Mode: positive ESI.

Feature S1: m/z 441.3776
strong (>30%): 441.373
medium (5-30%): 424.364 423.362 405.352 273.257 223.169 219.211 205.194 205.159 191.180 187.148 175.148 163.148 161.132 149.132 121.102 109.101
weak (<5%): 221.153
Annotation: Composition C30H49O2+; not identified further. Retention 11.6 min.
Fragment ions: 441.373 precursor; 423.362 C30H47O+ (loss of H2O); 405.352 C30H45+ (loss of 2 H2O); 273.257 C20H33+ (loss of C10H16O2); 223.169 C14H23O2+; 221.153 C14H21O2+; 219.211 C16H27+; 205.194 C15H25+; 205.159 C14H21O+; 191.180 C14H23+; 187.148 C14H19+; 175.148 C13H19+; 161.132 C12H17+; 109.101 C8H13+

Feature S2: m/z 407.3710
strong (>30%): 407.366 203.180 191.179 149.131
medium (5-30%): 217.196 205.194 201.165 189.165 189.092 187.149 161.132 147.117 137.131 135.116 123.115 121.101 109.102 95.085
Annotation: Composition C30H47+; not identified further. Retention 11.7 min.
Fragment ions: 407.366 precursor; 205.194 C15H25+; 201.165 C15H21+; 191.179 C14H23+; 161.132 C12H17+; 109.102 C8H13+; 95.085 C7H11+

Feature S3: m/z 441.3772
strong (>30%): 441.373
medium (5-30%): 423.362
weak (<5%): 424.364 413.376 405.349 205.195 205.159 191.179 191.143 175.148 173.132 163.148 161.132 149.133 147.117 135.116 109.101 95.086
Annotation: Composition C30H49O2+; not identified further. Retention 11.7 min.
Fragment ions: 441.373 precursor; 423.362 C30H47O+ (loss of H2O); 413.376 C29H49O+ (loss of CO); 205.195 C15H25+; 205.159 C14H21O+; 191.179 C14H23+; 191.143 C13H19O+; 175.148 C13H19+; 173.132 C13H17+; 161.132 C12H17+; 109.101 C8H13+; 95.086 C7H11+

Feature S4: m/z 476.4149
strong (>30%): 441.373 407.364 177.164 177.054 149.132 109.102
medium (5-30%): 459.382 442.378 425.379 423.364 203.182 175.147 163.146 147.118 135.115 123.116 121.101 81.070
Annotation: Ion C30H54NO3+, likely [M+NH4]+ of C30H50O3; structure open. Retention 11.7 min.
Fragment ions: 459.382 C30H51O3+ (loss of NH3); 441.373 C30H49O2+ (loss of H2O + NH3); 423.364 C30H47O+ (loss of 2 H2O + NH3); 177.164 C13H21+; 177.054 C10H9O3+; 109.102 C8H13+; 81.070 C6H9+

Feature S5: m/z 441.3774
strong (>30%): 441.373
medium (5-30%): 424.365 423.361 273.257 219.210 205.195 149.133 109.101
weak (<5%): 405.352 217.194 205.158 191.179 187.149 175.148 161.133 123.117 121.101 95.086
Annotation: Composition C30H49O2+; not identified further. Retention 11.6 min.
Fragment ions: 441.373 precursor; 423.361 C30H47O+ (loss of H2O); 405.352 C30H45+ (loss of 2 H2O); 273.257 C20H33+ (loss of C10H16O2); 219.210 C16H27+; 217.194 C16H25+; 205.195 C15H25+; 205.158 C14H21O+; 191.179 C14H23+; 175.148 C13H19+; 161.133 C12H17+; 109.101 C8H13+; 95.086 C7H11+

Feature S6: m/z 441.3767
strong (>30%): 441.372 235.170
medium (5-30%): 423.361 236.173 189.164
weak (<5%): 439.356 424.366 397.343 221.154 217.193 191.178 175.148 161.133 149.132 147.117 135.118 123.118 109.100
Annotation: Ion C30H49O2+, likely [M+H]+ of C30H48O2; structure open. Likely class: Prenol lipids. Retention 12.0 min.
Fragment ions: 441.372 precursor; 423.361 C30H47O+ (loss of H2O); 235.170 C15H23O2+; 221.154 C14H21O2+; 189.164 C14H21+; 175.148 C13H19+; 161.133 C12H17+

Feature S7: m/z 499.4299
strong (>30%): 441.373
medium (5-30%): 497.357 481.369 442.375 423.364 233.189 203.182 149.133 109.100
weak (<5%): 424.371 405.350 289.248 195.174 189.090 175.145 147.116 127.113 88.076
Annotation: Composition C32H55N2O2+; not identified further. Another ion of the same compound would help confirm this. Retention 11.7 min.
Fragment ions: 441.373 C30H49O2+ (loss of C2H6N2); 405.350 C30H45+ (loss of C2H10N2O2); 233.189 C16H25O+; 189.090 C12H13O2+

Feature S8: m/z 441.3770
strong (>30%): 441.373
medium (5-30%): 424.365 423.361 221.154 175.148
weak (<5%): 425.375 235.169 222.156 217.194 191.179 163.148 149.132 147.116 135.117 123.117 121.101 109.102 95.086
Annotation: Composition C30H49O2+; not identified further. Retention 11.9 min.
Fragment ions: 441.373 precursor; 423.361 C30H47O+ (loss of H2O); 235.169 C15H23O2+; 221.154 C14H21O2+; 191.179 C14H23+; 175.148 C13H19+; 109.102 C8H13+; 95.086 C7H11+

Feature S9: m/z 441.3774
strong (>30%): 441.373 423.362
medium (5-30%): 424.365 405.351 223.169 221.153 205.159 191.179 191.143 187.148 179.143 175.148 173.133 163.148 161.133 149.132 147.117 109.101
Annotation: Composition C30H49O2+; not identified further. Retention 11.7 min.
Fragment ions: 441.373 precursor; 423.362 C30H47O+ (loss of H2O); 405.351 C30H45+ (loss of 2 H2O); 223.169 C14H23O2+; 221.153 C14H21O2+; 205.159 C14H21O+; 191.179 C14H23+; 191.143 C13H19O+; 187.148 C14H19+; 179.143 C12H19O+; 175.148 C13H19+; 173.133 C13H17+; 161.133 C12H17+; 109.101 C8H13+

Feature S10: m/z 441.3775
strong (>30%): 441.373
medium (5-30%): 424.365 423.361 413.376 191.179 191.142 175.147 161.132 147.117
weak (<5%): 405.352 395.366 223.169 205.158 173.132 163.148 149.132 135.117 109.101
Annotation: Composition C30H49O2+; not identified further. Likely class: Prenol lipids. Retention 11.7 min.
Fragment ions: 441.373 precursor; 423.361 C30H47O+ (loss of H2O); 413.376 C29H49O+ (loss of CO); 405.352 C30H45+ (loss of 2 H2O); 395.366 C29H47+ (loss of CH2O2); 223.169 C14H23O2+; 205.158 C14H21O+; 191.179 C14H23+; 191.142 C13H19O+; 175.147 C13H19+; 173.132 C13H17+; 161.132 C12H17+; 109.101 C8H13+

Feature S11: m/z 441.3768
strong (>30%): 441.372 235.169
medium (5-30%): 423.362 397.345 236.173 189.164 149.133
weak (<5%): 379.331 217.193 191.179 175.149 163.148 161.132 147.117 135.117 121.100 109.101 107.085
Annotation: Ion C30H49O2+, likely [M+H]+ of C30H48O2; structure open. Likely class: Prenol lipids. Retention 12.0 min.
Fragment ions: 441.372 precursor; 423.362 C30H47O+ (loss of H2O); 397.345 C28H45O+ (loss of C2H4O); 235.169 C15H23O2+; 191.179 C14H23+; 189.164 C14H21+; 175.149 C13H19+; 161.132 C12H17+; 109.101 C8H13+; 107.085 C8H11+

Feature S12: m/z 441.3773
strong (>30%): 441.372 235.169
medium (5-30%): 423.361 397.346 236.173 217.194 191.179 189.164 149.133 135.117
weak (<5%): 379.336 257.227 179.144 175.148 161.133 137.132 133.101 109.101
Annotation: Ion C30H49O2+, likely [M+H]+ of C30H48O2; structure open. Retention 12.0 min.
Fragment ions: 441.372 precursor; 423.361 C30H47O+ (loss of H2O); 397.346 C28H45O+ (loss of C2H4O); 379.336 C28H43+ (loss of C2H6O2); 257.227 C19H29+ (loss of C11H20O2); 235.169 C15H23O2+; 217.194 C16H25+; 191.179 C14H23+; 189.164 C14H21+; 179.144 C12H19O+; 175.148 C13H19+; 161.133 C12H17+; 137.132 C10H17+; 133.101 C10H13+; 109.101 C8H13+

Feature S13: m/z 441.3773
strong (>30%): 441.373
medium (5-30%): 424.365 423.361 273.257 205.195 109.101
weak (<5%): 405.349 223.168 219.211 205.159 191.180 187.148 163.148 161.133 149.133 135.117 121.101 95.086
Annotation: Ion C30H49O2+, likely [M+H]+ of C30H48O2; structure open. Retention 11.6 min.
Fragment ions: 441.373 precursor; 423.361 C30H47O+ (loss of H2O); 273.257 C20H33+ (loss of C10H16O2); 223.168 C14H23O2+; 219.211 C16H27+; 205.195 C15H25+; 205.159 C14H21O+; 191.180 C14H23+; 187.148 C14H19+; 161.133 C12H17+; 109.101 C8H13+; 95.086 C7H11+

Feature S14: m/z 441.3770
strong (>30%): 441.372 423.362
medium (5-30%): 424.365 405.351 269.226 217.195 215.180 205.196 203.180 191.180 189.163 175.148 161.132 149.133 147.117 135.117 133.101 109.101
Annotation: Composition C30H49O2+; not identified further. Retention 12.3 min.
Fragment ions: 441.372 precursor; 423.362 C30H47O+ (loss of H2O); 405.351 C30H45+ (loss of 2 H2O); 269.226 C20H29+ (loss of C10H20O2); 217.195 C16H25+; 215.180 C16H23+; 205.196 C15H25+; 191.180 C14H23+; 189.163 C14H21+; 175.148 C13H19+; 161.132 C12H17+; 133.101 C10H13+; 109.101 C8H13+

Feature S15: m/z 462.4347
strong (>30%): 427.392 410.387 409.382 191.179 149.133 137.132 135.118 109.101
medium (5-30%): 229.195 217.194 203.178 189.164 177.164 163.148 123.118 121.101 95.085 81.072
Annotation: Ion C30H56NO2+, likely [M+NH4]+ of C30H52O2; structure open. Retention 12.3 min.
Fragment ions: 427.392 C30H51O+ (loss of H2O + NH3); 409.382 C30H49+ (loss of 2 H2O + NH3); 229.195 C17H25+; 191.179 C14H23+; 189.164 C14H21+; 177.164 C13H21+; 137.132 C10H17+; 109.101 C8H13+; 95.085 C7H11+

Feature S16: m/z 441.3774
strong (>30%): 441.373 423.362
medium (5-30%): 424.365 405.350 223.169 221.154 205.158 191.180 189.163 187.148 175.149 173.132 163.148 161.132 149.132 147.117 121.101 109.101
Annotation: Composition C30H49O2+; not identified further. Retention 11.7 min.
Fragment ions: 441.373 precursor; 423.362 C30H47O+ (loss of H2O); 405.350 C30H45+ (loss of 2 H2O); 223.169 C14H23O2+; 221.154 C14H21O2+; 205.158 C14H21O+; 191.180 C14H23+; 189.163 C14H21+; 187.148 C14H19+; 175.149 C13H19+; 173.132 C13H17+; 161.132 C12H17+; 109.101 C8H13+

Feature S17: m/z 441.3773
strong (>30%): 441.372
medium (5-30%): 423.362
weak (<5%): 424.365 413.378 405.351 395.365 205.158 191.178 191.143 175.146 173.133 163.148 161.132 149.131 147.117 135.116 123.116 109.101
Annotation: Composition C30H49O2+; not identified further. Likely class: Prenol lipids. Retention 11.8 min.
Fragment ions: 441.372 precursor; 423.362 C30H47O+ (loss of H2O); 413.378 C29H49O+ (loss of CO); 405.351 C30H45+ (loss of 2 H2O); 191.143 C13H19O+; 173.133 C13H17+; 161.132 C12H17+; 109.101 C8H13+

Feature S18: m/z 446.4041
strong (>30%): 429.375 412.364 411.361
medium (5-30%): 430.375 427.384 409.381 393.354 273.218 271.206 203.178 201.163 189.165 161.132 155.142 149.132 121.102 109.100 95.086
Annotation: Ion C29H52NO2+, likely [M+NH4]+ of C29H48O2; structure open. Likely class: Steroids and steroid derivatives. Retention 12.0 min.
Fragment ions: 411.361 C29H47O+ (loss of H2O + NH3); 201.163 C15H21+; 161.132 C12H17+; 155.142 C10H19O+; 95.086 C7H11+

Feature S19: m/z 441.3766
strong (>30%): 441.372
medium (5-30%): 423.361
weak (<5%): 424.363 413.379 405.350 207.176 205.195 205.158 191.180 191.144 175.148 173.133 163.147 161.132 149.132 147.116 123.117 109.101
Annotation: Composition C30H49O2+; not identified further. Likely class: Prenol lipids. Retention 11.8 min.
Fragment ions: 441.372 precursor; 423.361 C30H47O+ (loss of H2O); 413.379 C29H49O+ (loss of CO); 405.350 C30H45+ (loss of 2 H2O); 205.195 C15H25+; 205.158 C14H21O+; 191.180 C14H23+; 191.144 C13H19O+; 175.148 C13H19+; 173.133 C13H17+; 161.132 C12H17+; 109.101 C8H13+

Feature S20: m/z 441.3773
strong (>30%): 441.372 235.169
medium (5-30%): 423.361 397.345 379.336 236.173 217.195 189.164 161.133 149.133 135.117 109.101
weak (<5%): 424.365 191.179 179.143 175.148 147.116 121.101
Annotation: Ion C30H49O2+, likely [M+H]+ of C30H48O2; structure open. Likely class: Prenol lipids. Retention 12.1 min.
Fragment ions: 441.372 precursor; 423.361 C30H47O+ (loss of H2O); 397.345 C28H45O+ (loss of C2H4O); 379.336 C28H43+ (loss of C2H6O2); 235.169 C15H23O2+; 217.195 C16H25+; 191.179 C14H23+; 189.164 C14H21+; 179.143 C12H19O+; 175.148 C13H19+; 161.133 C12H17+; 109.101 C8H13+

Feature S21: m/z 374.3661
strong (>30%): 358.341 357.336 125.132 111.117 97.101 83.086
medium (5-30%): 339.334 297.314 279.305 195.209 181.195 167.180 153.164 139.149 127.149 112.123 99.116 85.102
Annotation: Ion C22H48NO3+, likely [M+NH4]+ of C22H44O3; structure open. Retention 12.2 min.
Fragment ions: 357.336 C22H45O3+ (loss of NH3); 297.314 C20H41O+ (loss of C2H7NO2); 279.305 C20H39+ (loss of C2H9NO3); 181.195 C13H25+ (loss of C9H23NO3); 153.164 C11H21+; 139.149 C10H19+; 125.132 C9H17+; 111.117 C8H15+; 97.101 C7H13+; 85.102 C6H13+; 83.086 C6H11+

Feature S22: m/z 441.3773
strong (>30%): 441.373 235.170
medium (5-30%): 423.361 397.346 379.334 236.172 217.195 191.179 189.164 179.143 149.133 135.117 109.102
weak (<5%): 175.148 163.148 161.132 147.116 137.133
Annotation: Ion C30H49O2+, likely [M+H]+ of C30H48O2; structure open. Likely class: Prenol lipids. Retention 12.1 min.
Fragment ions: 441.373 precursor; 423.361 C30H47O+ (loss of H2O); 397.346 C28H45O+ (loss of C2H4O); 379.334 C28H43+ (loss of C2H6O2); 235.170 C15H23O2+; 217.195 C16H25+; 191.179 C14H23+; 189.164 C14H21+; 179.143 C12H19O+; 175.148 C13H19+; 161.132 C12H17+; 137.133 C10H17+; 109.102 C8H13+

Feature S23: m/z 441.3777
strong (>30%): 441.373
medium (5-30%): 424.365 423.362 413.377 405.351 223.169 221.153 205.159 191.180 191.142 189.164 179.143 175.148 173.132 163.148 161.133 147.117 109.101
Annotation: Composition C30H49O2+; not identified further. Likely class: Prenol lipids. Retention 11.7 min.
Fragment ions: 441.373 precursor; 423.362 C30H47O+ (loss of H2O); 413.377 C29H49O+ (loss of CO); 405.351 C30H45+ (loss of 2 H2O); 223.169 C14H23O2+; 221.153 C14H21O2+; 205.159 C14H21O+; 191.180 C14H23+; 191.142 C13H19O+; 189.164 C14H21+; 179.143 C12H19O+; 175.148 C13H19+; 173.132 C13H17+; 161.133 C12H17+; 109.101 C8H13+

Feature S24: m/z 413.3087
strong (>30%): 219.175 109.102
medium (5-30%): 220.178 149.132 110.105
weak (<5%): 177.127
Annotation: Tentative composition C27H41O3+. Retention 12.2 min.
Fragment ions: 219.175 C15H23O+ (loss of C12H18O2); 109.102 C8H13+

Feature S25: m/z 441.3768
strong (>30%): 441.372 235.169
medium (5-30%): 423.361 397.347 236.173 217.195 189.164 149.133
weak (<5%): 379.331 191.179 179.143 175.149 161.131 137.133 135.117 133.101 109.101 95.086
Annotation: Ion C30H49O2+, likely [M+H]+ of C30H48O2; structure open. Likely class: Prenol lipids. Retention 12.0 min.
Fragment ions: 441.372 precursor; 423.361 C30H47O+ (loss of H2O); 397.347 C28H45O+ (loss of C2H4O); 235.169 C15H23O2+; 217.195 C16H25+; 191.179 C14H23+; 189.164 C14H21+; 179.143 C12H19O+; 175.149 C13H19+; 137.133 C10H17+; 133.101 C10H13+; 109.101 C8H13+; 95.086 C7H11+

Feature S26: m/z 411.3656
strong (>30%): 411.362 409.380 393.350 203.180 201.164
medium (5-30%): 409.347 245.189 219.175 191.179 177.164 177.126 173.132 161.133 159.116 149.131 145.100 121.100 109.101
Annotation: Ion C29H47O+, likely [M+H]+ of C29H46O; structure open. Retention 11.7 min.
Fragment ions: 411.362 precursor; 393.350 C29H45+ (loss of H2O); 219.175 C15H23O+ (loss of C14H24); 201.164 C15H21+; 191.179 C14H23+; 177.164 C13H21+; 177.126 C12H17O+; 173.132 C13H17+; 161.133 C12H17+; 159.116 C12H15+; 145.100 C11H13+; 109.101 C8H13+

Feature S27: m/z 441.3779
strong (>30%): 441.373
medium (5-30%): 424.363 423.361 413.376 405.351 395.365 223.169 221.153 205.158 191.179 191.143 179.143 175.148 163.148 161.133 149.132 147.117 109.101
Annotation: Composition C30H49O2+; not identified further. Likely class: Prenol lipids. Retention 11.7 min.
Fragment ions: 441.373 precursor; 423.361 C30H47O+ (loss of H2O); 413.376 C29H49O+ (loss of CO); 405.351 C30H45+ (loss of 2 H2O); 223.169 C14H23O2+; 221.153 C14H21O2+; 205.158 C14H21O+; 191.179 C14H23+; 191.143 C13H19O+; 179.143 C12H19O+; 175.148 C13H19+; 161.133 C12H17+; 109.101 C8H13+

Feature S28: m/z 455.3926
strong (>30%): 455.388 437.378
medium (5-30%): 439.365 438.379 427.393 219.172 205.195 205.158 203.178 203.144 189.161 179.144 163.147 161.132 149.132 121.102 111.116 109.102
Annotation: Composition C31H51O2+; not identified further. Retention 12.2 min.
Fragment ions: 455.388 precursor; 437.378 C31H49O+ (loss of H2O); 427.393 C30H51O+ (loss of CO); 205.195 C15H25+; 205.158 C14H21O+; 203.144 C14H19O+; 179.144 C12H19O+; 161.132 C12H17+; 109.102 C8H13+

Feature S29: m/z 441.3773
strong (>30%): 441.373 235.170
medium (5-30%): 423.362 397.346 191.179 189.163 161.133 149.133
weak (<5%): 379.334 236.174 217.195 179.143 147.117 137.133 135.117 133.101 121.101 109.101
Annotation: Ion C30H49O2+, likely [M+H]+ of C30H48O2; structure open. Likely class: Prenol lipids. Retention 12.1 min.
Fragment ions: 441.373 precursor; 423.362 C30H47O+ (loss of H2O); 397.346 C28H45O+ (loss of C2H4O); 379.334 C28H43+ (loss of C2H6O2); 235.170 C15H23O2+; 217.195 C16H25+; 191.179 C14H23+; 189.163 C14H21+; 179.143 C12H19O+; 161.133 C12H17+; 137.133 C10H17+; 133.101 C10H13+; 109.101 C8H13+

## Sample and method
Sample origin: Euphorbia hyssopifolia
Acquired on: Maxis II q-TOF
Preparation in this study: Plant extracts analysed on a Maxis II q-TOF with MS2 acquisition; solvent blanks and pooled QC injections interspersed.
Material: stem
Study: Various plant parts
Repository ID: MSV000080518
